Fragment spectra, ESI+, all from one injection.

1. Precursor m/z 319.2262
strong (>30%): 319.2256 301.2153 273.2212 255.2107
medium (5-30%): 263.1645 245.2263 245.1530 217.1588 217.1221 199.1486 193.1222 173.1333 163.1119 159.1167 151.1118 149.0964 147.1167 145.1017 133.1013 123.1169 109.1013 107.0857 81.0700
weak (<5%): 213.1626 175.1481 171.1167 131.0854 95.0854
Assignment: Composition C20H31O3+; not identified further. Class: Prenol lipids. Confidence 1.00. RT = 4.4 min.
Peaks:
- 81.0700 C6H9+
- 95.0854 C7H11+
- 107.0857 C8H11+
- 109.1013 C8H13+
- 123.1169 C9H15+
- 131.0854 C10H11+
- 133.1013 C10H13+
- 145.1017 C11H13+
- 147.1167 C11H15+
- 149.0964 C10H13O+
- 151.1118 C10H15O+
- 159.1167 C12H15+
- 163.1119 C11H15O+
- 171.1167 C13H15+
- 173.1333 C13H17+
- 175.1481 C13H19+
- 193.1222 C12H17O2+
- 199.1486 C15H19+
- 217.1221 C14H17O2+
- 217.1588 C15H21O+
- 245.1530 C16H21O2+ (loss of C4H10O)
- 245.2263 C18H29+ (loss of C2H2O3)
- 255.2107 C19H27+ (loss of CH2O2 + H2O)
- 263.1645 C16H23O3+ (loss of C4H8)
- 273.2212 C19H29O+ (loss of CH2O2)
- 301.2153 C20H29O2+ (loss of H2O)
- 319.2256 C20H31O3+ precursor

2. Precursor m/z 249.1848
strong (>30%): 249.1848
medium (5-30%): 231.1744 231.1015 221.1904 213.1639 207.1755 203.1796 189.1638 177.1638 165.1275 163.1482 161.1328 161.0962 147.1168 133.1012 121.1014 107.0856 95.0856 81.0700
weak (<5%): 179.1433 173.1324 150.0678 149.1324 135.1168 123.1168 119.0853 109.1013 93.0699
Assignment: Composition C16H25O2+; not identified further. Confidence 1.00. RT = 4.4 min.
Peaks:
- 81.0700 C6H9+
- 93.0699 C7H9+
- 95.0856 C7H11+
- 107.0856 C8H11+
- 109.1013 C8H13+
- 119.0853 C9H11+
- 121.1014 C9H13+
- 123.1168 C9H15+
- 133.1012 C10H13+
- 135.1168 C10H15+
- 147.1168 C11H15+
- 149.1324 C11H17+
- 150.0678 C9H10O2+•
- 161.0962 C11H13O+ (loss of C5H12O)
- 161.1328 C12H17+ (loss of C4H8O2)
- 163.1482 C12H19+ (loss of C4H6O2)
- 165.1275 C11H17O+ (loss of C5H8O)
- 173.1324 C13H17+ (loss of C3H8O2)
- 177.1638 C13H21+ (loss of C3H4O2)
- 179.1433 C12H19O+ (loss of C4H6O)
- 189.1638 C14H21+ (loss of C2H4O2)
- 203.1796 C15H23+ (loss of CH2O2)
- 207.1755 C14H23O+ (loss of C2H2O)
- 213.1639 C16H21+ (loss of 2 H2O)
- 221.1904 C15H25O+ (loss of CO)
- 231.1744 C16H23O+ (loss of H2O)
- 249.1848 C16H25O2+ precursor

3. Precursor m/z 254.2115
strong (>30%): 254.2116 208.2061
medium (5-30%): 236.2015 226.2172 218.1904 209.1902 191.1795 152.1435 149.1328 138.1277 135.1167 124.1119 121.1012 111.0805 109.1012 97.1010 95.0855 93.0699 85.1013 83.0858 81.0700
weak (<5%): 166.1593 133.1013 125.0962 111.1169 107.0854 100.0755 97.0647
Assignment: Composition C15H28NO2+; not identified further. Confidence 0.99. RT = 4.4 min.
Peaks:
- 81.0700 C6H9+
- 83.0858 C6H11+
- 85.1013 C6H13+
- 93.0699 C7H9+
- 95.0855 C7H11+
- 97.0647 C6H9O+
- 97.1010 C7H13+
- 100.0755 C5H10NO+
- 107.0854 C8H11+
- 109.1012 C8H13+
- 111.0805 C7H11O+
- 111.1169 C8H15+
- 121.1012 C9H13+
- 124.1119 C8H14N+
- 125.0962 C8H13O+
- 133.1013 C10H13+
- 135.1167 C10H15+
- 138.1277 C9H16N+
- 149.1328 C11H17+
- 152.1435 C10H18N+
- 166.1593 C11H20N+ (loss of C4H8O2)
- 191.1795 C14H23+ (loss of CH5NO2)
- 208.2061 C14H26N+ (loss of CH2O2)
- 209.1902 C14H25O+ (loss of CH3NO)
- 218.1904 C15H24N+ (loss of 2 H2O)
- 226.2172 C14H28NO+ (loss of CO)
- 236.2015 C15H26NO+ (loss of H2O)
- 254.2116 C15H28NO2+ precursor

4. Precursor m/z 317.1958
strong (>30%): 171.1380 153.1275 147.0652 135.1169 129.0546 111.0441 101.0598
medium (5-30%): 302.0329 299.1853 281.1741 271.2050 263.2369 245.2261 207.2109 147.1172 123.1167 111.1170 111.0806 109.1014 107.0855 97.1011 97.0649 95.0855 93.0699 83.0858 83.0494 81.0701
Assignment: Ion C16H29O6+, likely [M+H]+ of C16H28O6; structure open. Confidence 0.95. RT = 4.3 min.
Peaks:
- 81.0701 C6H9+
- 83.0494 C5H7O+
- 83.0858 C6H11+
- 93.0699 C7H9+
- 95.0855 C7H11+
- 97.0649 C6H9O+
- 97.1011 C7H13+
- 101.0598 C5H9O2+
- 107.0855 C8H11+
- 109.1014 C8H13+
- 111.0441 C6H7O2+
- 111.0806 C7H11O+
- 111.1170 C8H15+
- 123.1167 C9H15+
- 129.0546 C6H9O3+
- 135.1169 C10H15+
- 147.0652 C6H11O4+
- 147.1172 C11H15+
- 153.1275 C10H17O+
- 171.1380 C10H19O2+
- 281.1741 C16H25O4+ (loss of 2 H2O)
- 299.1853 C16H27O5+ (loss of H2O)

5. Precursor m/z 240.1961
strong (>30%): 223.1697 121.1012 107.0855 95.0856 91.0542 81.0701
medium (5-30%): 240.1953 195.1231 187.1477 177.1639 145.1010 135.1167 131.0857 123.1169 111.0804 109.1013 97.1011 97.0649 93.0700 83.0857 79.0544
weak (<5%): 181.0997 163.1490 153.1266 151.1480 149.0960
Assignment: Composition C14H26NO2+; not identified further. Confidence 0.99. RT = 4.4 min.
Peaks:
- 79.0544 C6H7+
- 81.0701 C6H9+
- 83.0857 C6H11+
- 91.0542 C7H7+
- 93.0700 C7H9+
- 95.0856 C7H11+
- 97.0649 C6H9O+
- 97.1011 C7H13+
- 107.0855 C8H11+
- 109.1013 C8H13+
- 111.0804 C7H11O+
- 121.1012 C9H13+
- 123.1169 C9H15+
- 131.0857 C10H11+
- 135.1167 C10H15+
- 145.1010 C11H13+ (loss of C3H13NO2)
- 151.1480 C11H19+ (loss of C3H7NO2)
- 153.1266 C10H17O+ (loss of C4H9NO)
- 163.1490 C12H19+ (loss of C2H7NO2)
- 177.1639 C13H21+ (loss of CH5NO2)
- 187.1477 C14H19+ (loss of 2 H2O + NH3)
- 223.1697 C14H23O2+ (loss of NH3)
- 240.1953 C14H26NO2+ precursor

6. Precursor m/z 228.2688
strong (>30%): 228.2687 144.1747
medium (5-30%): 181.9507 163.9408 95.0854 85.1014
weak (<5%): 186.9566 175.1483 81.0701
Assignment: Composition C15H34N+; not identified further. Confidence 0.99. RT = 4.2 min.
Peaks:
- 85.1014 C6H13+
- 144.1747 C9H22N+ (loss of C6H12)
- 228.2687 C15H34N+ precursor

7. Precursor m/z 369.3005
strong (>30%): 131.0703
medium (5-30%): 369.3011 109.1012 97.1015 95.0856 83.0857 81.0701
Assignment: Best ion formula, uncertain: C22H41O4+. Confidence 0.89. RT = 4.2 min.
Peaks:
- 81.0701 C6H9+
- 83.0857 C6H11+
- 95.0856 C7H11+
- 97.1015 C7H13+
- 109.1012 C8H13+
- 131.0703 C6H11O3+
- 369.3011 C22H41O4+ precursor

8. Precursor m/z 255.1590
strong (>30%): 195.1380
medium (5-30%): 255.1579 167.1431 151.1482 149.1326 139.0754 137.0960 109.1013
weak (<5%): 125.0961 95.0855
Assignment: Composition C14H23O4+; not identified further. Confidence 0.99. RT = 4.2 min.
Peaks:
- 95.0855 C7H11+
- 109.1013 C8H13+
- 125.0961 C8H13O+
- 137.0960 C9H13O+
- 139.0754 C8H11O2+
- 149.1326 C11H17+
- 151.1482 C11H19+
- 167.1431 C11H19O+ (loss of C3H4O3)
- 195.1380 C12H19O2+ (loss of C2H4O2)
- 255.1579 C14H23O4+ precursor

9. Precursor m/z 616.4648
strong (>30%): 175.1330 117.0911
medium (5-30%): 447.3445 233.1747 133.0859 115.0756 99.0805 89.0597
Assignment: PPG (10), CC(O)COC(C)COC(C)COC(C)COC(C)COC(C)COC(C)COC(C)COC(C)COC(C)CO or a close isomer (C30H62O11, [M+NH4]+). Class: Organooxygen compounds. Confidence 0.94. RT = 4.5 min.
Structure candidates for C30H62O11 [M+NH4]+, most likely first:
- PPG (10), CC(O)COC(C)COC(C)COC(C)COC(C)COC(C)COC(C)COC(C)COC(C)COC(C)CO 0.47
- CC(O)COC(C)COC(C)COC(C)COC(C)COCC(C)OCC(C)OCC(C)OCC(C)OCC(C)O 0.10
- not listed 0.43
Peaks:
- 89.0597 C4H9O2+
- 99.0805 C6H11O+
- 115.0756 C6H11O2+
- 117.0911 C6H13O2+
- 133.0859 C6H13O3+
- 175.1330 C9H19O3+
- 233.1747 C12H25O4+

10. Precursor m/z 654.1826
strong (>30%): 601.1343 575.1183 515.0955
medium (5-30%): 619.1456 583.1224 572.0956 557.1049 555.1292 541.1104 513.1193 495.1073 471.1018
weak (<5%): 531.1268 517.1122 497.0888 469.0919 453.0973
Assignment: Ion C32H32NO14+, likely [M+NH4]+ of C32H28O14; structure open. Confidence 0.98. RT = 4.2 min.
Peaks:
- 495.1073 C29H19O8+
- 513.1193 C29H21O9+
- 517.1122 C28H21O10+
- 531.1268 C29H23O10+
- 541.1104 C30H21O10+
- 555.1292 C31H23O10+ (loss of CH9NO4)
- 557.1049 C30H21O11+ (loss of C2H11NO3)
- 575.1183 C30H23O12+ (loss of C2H9NO2)
- 583.1224 C32H23O11+ (loss of H9NO3)
- 601.1343 C32H25O12+ (loss of 2 H2O + NH3)
- 619.1456 C32H27O13+ (loss of H2O + NH3)

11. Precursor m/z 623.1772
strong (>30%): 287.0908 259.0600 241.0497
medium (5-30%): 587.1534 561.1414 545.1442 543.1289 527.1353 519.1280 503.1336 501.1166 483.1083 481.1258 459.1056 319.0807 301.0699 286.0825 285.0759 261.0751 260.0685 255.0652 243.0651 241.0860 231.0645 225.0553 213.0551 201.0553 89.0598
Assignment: Ion C32H31O13+, likely [M+H]+ of C32H30O13; structure open. Confidence 0.95. RT = 4.2 min.
Peaks:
- 89.0598 C4H9O2+
- 201.0553 C12H9O3+
- 213.0551 C13H9O3+
- 225.0553 C14H9O3+
- 231.0645 C13H11O4+
- 241.0497 C14H9O4+
- 241.0860 C15H13O3+
- 243.0651 C14H11O4+
- 255.0652 C15H11O4+
- 259.0600 C14H11O5+
- 261.0751 C14H13O5+
- 285.0759 C16H13O5+
- 287.0908 C16H15O5+
- 301.0699 C16H13O6+
- 319.0807 C16H15O7+
- 459.1056 C26H19O8+
- 481.1258 C29H21O7+
- 501.1166 C28H21O9+
- 503.1336 C28H23O9+
- 519.1280 C28H23O10+
- 527.1353 C30H23O9+ (loss of C2H8O4)
- 543.1289 C30H23O10+ (loss of C2H8O3)
- 545.1442 C30H25O10+ (loss of C2H6O3)
- 561.1414 C30H25O11+ (loss of C2H6O2)
- 587.1534 C32H27O11+ (loss of 2 H2O)

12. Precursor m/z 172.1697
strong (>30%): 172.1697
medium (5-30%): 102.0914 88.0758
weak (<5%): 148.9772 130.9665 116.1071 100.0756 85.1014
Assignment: Ion C10H22NO+, likely [M+H]+ of C10H21NO; structure open. Confidence 0.99. RT = 4.4 min.
Structure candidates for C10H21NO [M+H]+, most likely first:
- Decanamide, CCCCCCCCCC(N)=O 0.12
- N,N-Dimethyloctanamide, CCCCCCCC(=O)N(C)C 0.07
- not listed 0.81
Peaks:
- 85.1014 C6H13+ (loss of C4H9NO)
- 88.0758 C4H10NO+ (loss of C6H12)
- 100.0756 C5H10NO+ (loss of C5H12)
- 102.0914 C5H12NO+ (loss of C5H10)
- 116.1071 C6H14NO+ (loss of C4H8)
- 172.1697 C10H22NO+ precursor

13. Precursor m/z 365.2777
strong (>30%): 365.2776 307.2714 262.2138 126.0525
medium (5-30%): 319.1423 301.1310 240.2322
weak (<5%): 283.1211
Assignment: Lauramidopropyl betaine, CCCCCCCCCCCC(=O)NCCC[N+](C)(C)CC(=O)[O-] or a close isomer (C19H38N2O3, [M+Na]+). Confidence 0.94. RT = 4.3 min.
Structure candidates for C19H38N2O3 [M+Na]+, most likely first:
- Lauramidopropyl betaine, CCCCCCCCCCCC(=O)NCCC[N+](C)(C)CC(=O)[O-] 0.94
- not listed 0.06
Peaks:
- 126.0525 C4H9NNaO2+
- 240.2322 C15H30NO+
- 262.2138 C15H29NNaO+
- 307.2714 C17H36N2NaO+ (loss of C2H2O2)
- 365.2776 C19H38N2NaO3+ precursor

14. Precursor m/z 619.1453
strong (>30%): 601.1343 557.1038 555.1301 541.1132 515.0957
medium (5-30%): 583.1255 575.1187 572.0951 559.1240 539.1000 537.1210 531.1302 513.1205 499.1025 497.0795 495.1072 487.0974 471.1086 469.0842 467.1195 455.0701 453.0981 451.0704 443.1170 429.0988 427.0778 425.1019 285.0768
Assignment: Ion C32H27O13+, likely [M+H]+ of C32H26O13; structure open. Confidence 0.96. RT = 4.4 min.
Peaks:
- 285.0768 C16H13O5+
- 425.1019 C26H17O6+
- 429.0988 C25H17O7+
- 453.0981 C27H17O7+
- 471.1086 C27H19O8+
- 495.1072 C29H19O8+
- 499.1025 C28H19O9+
- 513.1205 C29H21O9+
- 515.0957 C28H19O10+
- 531.1302 C29H23O10+ (loss of C3H4O3)
- 537.1210 C31H21O9+ (loss of CH6O4)
- 539.1000 C30H19O10+ (loss of C2H8O3)
- 541.1132 C30H21O10+ (loss of C2H6O3)
- 555.1301 C31H23O10+ (loss of CH2O2 + H2O)
- 559.1240 C30H23O11+ (loss of C2H4O2)
- 572.0951 C30H20O12+•
- 575.1187 C30H23O12+ (loss of C2H4O)
- 583.1255 C32H23O11+ (loss of 2 H2O)
- 601.1343 C32H25O12+ (loss of H2O)

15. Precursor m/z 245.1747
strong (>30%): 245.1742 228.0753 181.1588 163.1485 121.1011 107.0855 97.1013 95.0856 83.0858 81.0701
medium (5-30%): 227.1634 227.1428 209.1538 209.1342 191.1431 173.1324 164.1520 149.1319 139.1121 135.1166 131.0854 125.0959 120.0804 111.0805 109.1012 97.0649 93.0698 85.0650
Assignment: [M+H]+ of C13H24O4. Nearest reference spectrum Brassylic acid, O=C(O)CCCCCCCCCCCC(=O)O; the fit is partial, so an isomer is as likely. Branching and double-bond position are not determined by this spectrum. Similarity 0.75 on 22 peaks. RT = 4.3 min.
Peaks:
- 81.0701 C6H9+
- 83.0858 C6H11+
- 85.0650 C5H9O+
- 93.0698 C7H9+
- 95.0856 C7H11+
- 97.0649 C6H9O+
- 97.1013 C7H13+
- 107.0855 C8H11+
- 109.1012 C8H13+
- 111.0805 C7H11O+
- 121.1011 C9H13+
- 125.0959 C8H13O+
- 131.0854 C10H11+
- 135.1166 C10H15+
- 139.1121 C9H15O+
- 149.1319 C11H17+ (loss of C2H8O4)
- 163.1485 C12H19+ (loss of CH6O4)
- 173.1324 C13H17+ (loss of H8O4)
- 181.1588 C12H21O+ (loss of CH2O2 + H2O)
- 191.1431 C13H19O+ (loss of 3 H2O)
- 209.1538 C13H21O2+ (loss of 2 H2O)
- 227.1634 C13H23O3+ (loss of H2O)
- 245.1742 C13H25O4+ precursor

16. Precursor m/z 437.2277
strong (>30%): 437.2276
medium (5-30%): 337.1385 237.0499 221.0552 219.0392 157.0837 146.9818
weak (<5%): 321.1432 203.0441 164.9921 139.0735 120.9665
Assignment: Ion C18H39NaO8P+, likely [M+Na]+ of C18H39O8P; structure open. Class: Organic phosphoric acids and derivatives. Confidence 0.97. RT = 4.5 min.
Structure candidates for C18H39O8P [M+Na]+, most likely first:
- bis(2-butoxyethyl) 2-(4-hydroxybutoxy)ethyl phosphate, CCCCOCCOP(=O)(OCCOCCCC)OCCOCCCCO 0.36
- bis(2-butoxyethyl) 2-(3-hydroxybutoxy)ethyl phosphate, CCCCOCCOP(=O)(OCCOCCCC)OCCOCCC(C)O 0.25
- bis(2-butoxyethyl) 2-(2-hydroxybutoxy)ethyl phosphate, CCCCOCCOP(=O)(OCCOCCCC)OCCOCC(O)CC (in silico) 0.04
- not listed 0.35
Peaks:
- 139.0735 C6H12NaO2+
- 146.9818 C2H5NaO4P+
- 157.0837 C6H14NaO3+
- 164.9921 C2H7NaO5P+
- 203.0441 C6H13NaO4P+
- 219.0392 C6H13NaO5P+
- 221.0552 C6H15NaO5P+
- 237.0499 C6H15NaO6P+
- 321.1432 C12H27NaO6P+
- 337.1385 C12H27NaO7P+
- 437.2276 C18H39NaO8P+ precursor

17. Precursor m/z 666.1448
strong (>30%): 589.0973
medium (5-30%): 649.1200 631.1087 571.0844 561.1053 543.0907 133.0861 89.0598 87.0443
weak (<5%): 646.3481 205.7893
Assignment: Ion C32H28NO15+, likely [M+NH4]+ of C32H24O15; structure open. Confidence 0.93. RT = 4.3 min.
Peaks:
- 87.0443 C4H7O2+
- 89.0598 C4H9O2+
- 133.0861 C6H13O3+
- 543.0907 C29H19O11+
- 561.1053 C29H21O12+
- 571.0844 C30H19O12+ (loss of C2H9NO3)
- 589.0973 C30H21O13+ (loss of C2H7NO2)
- 631.1087 C32H23O14+ (loss of H2O + NH3)
- 649.1200 C32H25O15+ (loss of NH3)

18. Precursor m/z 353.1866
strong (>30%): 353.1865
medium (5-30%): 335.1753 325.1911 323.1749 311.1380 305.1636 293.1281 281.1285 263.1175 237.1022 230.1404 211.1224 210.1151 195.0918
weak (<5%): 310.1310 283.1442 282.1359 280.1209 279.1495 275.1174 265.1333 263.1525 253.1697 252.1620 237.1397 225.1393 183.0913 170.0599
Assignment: Ion C21H25N2O3+, likely [M+H]+ of C21H24N2O3; structure open. Confidence 0.97. RT = 4.5 min.
Peaks:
- 170.0599 C11H8NO+
- 183.0913 C12H11N2+
- 195.0918 C13H11N2+
- 210.1151 C14H14N2+•
- 211.1224 C14H15N2+
- 225.1393 C15H17N2+
- 230.1404 C14H18N2O+•
- 237.1022 C15H13N2O+
- 237.1397 C16H17N2+
- 252.1620 C17H20N2+•
- 253.1697 C17H21N2+
- 263.1175 C17H15N2O+ (loss of C4H10O2)
- 265.1333 C17H17N2O+ (loss of C4H8O2)
- 275.1174 C18H15N2O+ (loss of C3H10O2)
- 279.1495 C18H19N2O+ (loss of C3H6O2)
- 281.1285 C17H17N2O2+ (loss of C4H8O)
- 283.1442 C17H19N2O2+ (loss of C4H6O)
- 293.1281 C18H17N2O2+ (loss of C3H8O)
- 305.1636 C20H21N2O+ (loss of CH4O2)
- 311.1380 C18H19N2O3+ (loss of C3H6)
- 323.1749 C20H23N2O2+ (loss of CH2O)
- 325.1911 C20H25N2O2+ (loss of CO)
- 335.1753 C21H23N2O2+ (loss of H2O)
- 353.1865 C21H25N2O3+ precursor

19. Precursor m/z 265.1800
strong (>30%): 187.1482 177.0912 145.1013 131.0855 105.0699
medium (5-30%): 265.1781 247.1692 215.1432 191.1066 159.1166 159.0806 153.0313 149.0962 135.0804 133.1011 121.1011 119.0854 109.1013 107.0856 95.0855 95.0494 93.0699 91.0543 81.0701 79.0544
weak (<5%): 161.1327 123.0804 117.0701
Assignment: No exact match. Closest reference: 4H-Tomentosin, C=C1C(=O)OC2CC(C)C(CCC(C)O)=CCC12 ([M+H]+ 251.1642), shifted by +14.0157 (+CH2). Likely C16H24O3, observed as [M+H]+. The formula is firmer than the structure. RT = 4.1 min.
Peaks:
- 79.0544 C6H7+
- 81.0701 C6H9+
- 91.0543 C7H7+
- 93.0699 C7H9+
- 95.0494 C6H7O+
- 95.0855 C7H11+
- 105.0699 C8H9+
- 107.0856 C8H11+
- 109.1013 C8H13+
- 117.0701 C9H9+
- 119.0854 C9H11+
- 121.1011 C9H13+
- 131.0855 C10H11+
- 133.1011 C10H13+
- 135.0804 C9H11O+
- 145.1013 C11H13+
- 149.0962 C10H13O+
- 159.1166 C12H15+
- 161.1327 C12H17+
- 177.0912 C11H13O2+ (loss of C5H12O)
- 187.1482 C14H19+ (loss of C2H6O3)
- 191.1066 C12H15O2+ (loss of C4H10O)
- 215.1432 C15H19O+ (loss of CH6O2)
- 247.1692 C16H23O2+ (loss of H2O)
- 265.1781 C16H25O3+ precursor

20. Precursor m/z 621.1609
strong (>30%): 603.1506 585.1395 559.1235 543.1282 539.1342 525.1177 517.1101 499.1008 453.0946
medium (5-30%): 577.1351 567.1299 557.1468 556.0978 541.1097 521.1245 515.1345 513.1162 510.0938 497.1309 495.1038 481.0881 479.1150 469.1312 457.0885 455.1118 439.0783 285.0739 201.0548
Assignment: Ion C32H29O13+, likely [M+H]+ of C32H28O13; structure open. Confidence 0.99. RT = 4.3 min.
Peaks:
- 201.0548 C12H9O3+
- 453.0946 C27H17O7+
- 455.1118 C27H19O7+
- 469.1312 C28H21O7+
- 479.1150 C29H19O7+
- 499.1008 C28H19O9+
- 510.0938 C29H18O9+•
- 513.1162 C29H21O9+
- 515.1345 C29H23O9+
- 521.1245 C31H21O8+
- 525.1177 C30H21O9+ (loss of C2H8O4)
- 539.1342 C31H23O9+ (loss of CH6O4)
- 543.1282 C30H23O10+ (loss of C2H6O3)
- 556.0978 C30H20O11+•
- 557.1468 C31H25O10+ (loss of CH2O2 + H2O)
- 559.1235 C30H23O11+ (loss of C2H6O2)
- 567.1299 C32H23O10+ (loss of 3 H2O)
- 577.1351 C30H25O12+ (loss of C2H4O)
- 585.1395 C32H25O11+ (loss of 2 H2O)
- 603.1506 C32H27O12+ (loss of H2O)

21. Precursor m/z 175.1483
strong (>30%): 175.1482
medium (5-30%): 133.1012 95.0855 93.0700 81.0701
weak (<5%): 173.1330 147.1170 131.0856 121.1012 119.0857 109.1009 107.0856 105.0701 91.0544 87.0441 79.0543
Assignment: Composition C13H19+; not identified further. Confidence 1.00. RT = 4.3 min.
Peaks:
- 79.0543 C6H7+ (loss of C7H12)
- 81.0701 C6H9+ (loss of C7H10)
- 91.0544 C7H7+ (loss of C6H12)
- 93.0700 C7H9+ (loss of C6H10)
- 95.0855 C7H11+ (loss of C6H8)
- 105.0701 C8H9+ (loss of C5H10)
- 107.0856 C8H11+ (loss of C5H8)
- 109.1009 C8H13+ (loss of C5H6)
- 119.0857 C9H11+ (loss of C4H8)
- 121.1012 C9H13+ (loss of C4H6)
- 131.0856 C10H11+ (loss of C3H8)
- 133.1012 C10H13+ (loss of C3H6)
- 147.1170 C11H15+ (loss of C2H4)
- 175.1482 C13H19+ precursor

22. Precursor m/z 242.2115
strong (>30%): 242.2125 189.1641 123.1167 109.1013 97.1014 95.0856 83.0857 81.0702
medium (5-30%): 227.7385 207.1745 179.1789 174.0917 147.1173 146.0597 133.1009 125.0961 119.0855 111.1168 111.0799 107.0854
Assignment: Composition C14H28NO2+; not identified further. Confidence 1.00. RT = 4.2 min.
Peaks:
- 81.0702 C6H9+
- 83.0857 C6H11+
- 95.0856 C7H11+
- 97.1014 C7H13+
- 107.0854 C8H11+
- 109.1013 C8H13+
- 111.0799 C7H11O+
- 111.1168 C8H15+
- 119.0855 C9H11+
- 123.1167 C9H15+
- 125.0961 C8H13O+
- 133.1009 C10H13+
- 147.1173 C11H15+ (loss of C3H13NO2)
- 179.1789 C13H23+ (loss of CH5NO2)
- 189.1641 C14H21+ (loss of 2 H2O + NH3)
- 207.1745 C14H23O+ (loss of H2O + NH3)
- 242.2125 C14H28NO2+ precursor

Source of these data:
Organism: Amycolatopsis
MS platform: Q-Exactive
Preparation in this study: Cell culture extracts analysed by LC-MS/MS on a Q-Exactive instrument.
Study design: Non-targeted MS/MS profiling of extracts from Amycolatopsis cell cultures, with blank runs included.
Method: Q-Exactive LC-MS/MS
Material: cell culture extract
Title: Amycolatopsis Extracts
Repository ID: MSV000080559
